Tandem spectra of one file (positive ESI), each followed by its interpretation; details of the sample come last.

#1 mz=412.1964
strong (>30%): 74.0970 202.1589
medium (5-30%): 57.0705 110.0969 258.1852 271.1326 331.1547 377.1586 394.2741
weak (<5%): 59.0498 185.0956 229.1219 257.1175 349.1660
Ion formula C20H30NO8+; adduct and structure open. Confidence 0.98. Eluted at 324 s.
Peak formulas, by exact mass: m/z 349.1660 C19H25O6+; m/z 331.1547 C19H23O5+; m/z 258.1852 C17H24NO+; m/z 202.1589 C14H20N+; m/z 185.0956 C13H13O+; m/z 59.0498 C3H7O+; m/z 57.0705 C4H9+

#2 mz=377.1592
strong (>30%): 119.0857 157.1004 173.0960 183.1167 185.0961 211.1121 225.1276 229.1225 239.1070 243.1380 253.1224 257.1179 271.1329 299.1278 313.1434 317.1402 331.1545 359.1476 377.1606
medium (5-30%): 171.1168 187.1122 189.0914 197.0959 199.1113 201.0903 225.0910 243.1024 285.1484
Ion formula C20H25O7+; adduct and structure open. Confidence 0.99. Eluted at 325 s.
Peak formulas, by exact mass: m/z 377.1606 C20H25O7+ (precursor); m/z 331.1545 C19H23O5+; m/z 313.1434 C19H21O4+; m/z 299.1278 C18H19O4+; m/z 285.1484 C18H21O3+; m/z 271.1329 C17H19O3+; m/z 257.1179 C16H17O3+; m/z 253.1224 C17H17O2+; m/z 243.1380 C16H19O2+; m/z 243.1024 C15H15O3+; m/z 239.1070 C16H15O2+; m/z 229.1225 C15H17O2+; m/z 225.1276 C16H17O+; m/z 225.0910 C15H13O2+; m/z 211.1121 C15H15O+; m/z 199.1113 C14H15O+; m/z 197.0959 C14H13O+; m/z 189.0914 C12H13O2+; m/z 187.1122 C13H15O+; m/z 185.0961 C13H13O+; m/z 183.1167 C14H15+; m/z 173.0960 C12H13O+; m/z 171.1168 C13H15+; m/z 119.0857 C9H11+

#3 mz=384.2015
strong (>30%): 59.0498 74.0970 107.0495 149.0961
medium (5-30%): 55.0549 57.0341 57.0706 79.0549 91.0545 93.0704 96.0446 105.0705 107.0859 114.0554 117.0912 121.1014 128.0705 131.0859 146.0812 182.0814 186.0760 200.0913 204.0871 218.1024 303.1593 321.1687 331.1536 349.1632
Ion formula C19H30NO7+; adduct and structure open. Confidence 0.97. Eluted at 328 s.
Peak formulas, by exact mass: m/z 303.1593 C18H23O4+; m/z 218.1024 C9H16NO5+; m/z 204.0871 C8H14NO5+; m/z 200.0913 C9H14NO4+; m/z 186.0760 C8H12NO4+; m/z 182.0814 C9H12NO3+; m/z 149.0961 C10H13O+; m/z 146.0812 C6H12NO3+; m/z 131.0859 C10H11+; m/z 128.0705 C6H10NO2+; m/z 121.1014 C9H13+; m/z 117.0912 C6H13O2+; m/z 114.0554 C5H8NO2+; m/z 107.0859 C8H11+; m/z 107.0495 C7H7O+; m/z 105.0705 C8H9+; m/z 96.0446 C5H6NO+; m/z 93.0704 C7H9+; m/z 91.0545 C7H7+; m/z 79.0549 C6H7+; m/z 74.0970 C4H12N+; m/z 59.0498 C3H7O+; m/z 57.0706 C4H9+; m/z 57.0341 C3H5O+; m/z 55.0549 C4H7+

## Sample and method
Source given for the study: environmental samples
Instrument: Q Exactive HF
Preparation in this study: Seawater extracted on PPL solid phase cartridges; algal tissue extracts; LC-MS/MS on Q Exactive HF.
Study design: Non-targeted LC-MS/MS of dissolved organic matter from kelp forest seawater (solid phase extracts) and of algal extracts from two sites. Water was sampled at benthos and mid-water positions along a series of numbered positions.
This injection: water position: Benthos; material: seawater dissolved organic matter; extract: PPL solid phase extraction; setting: kelp forest site 2
Title: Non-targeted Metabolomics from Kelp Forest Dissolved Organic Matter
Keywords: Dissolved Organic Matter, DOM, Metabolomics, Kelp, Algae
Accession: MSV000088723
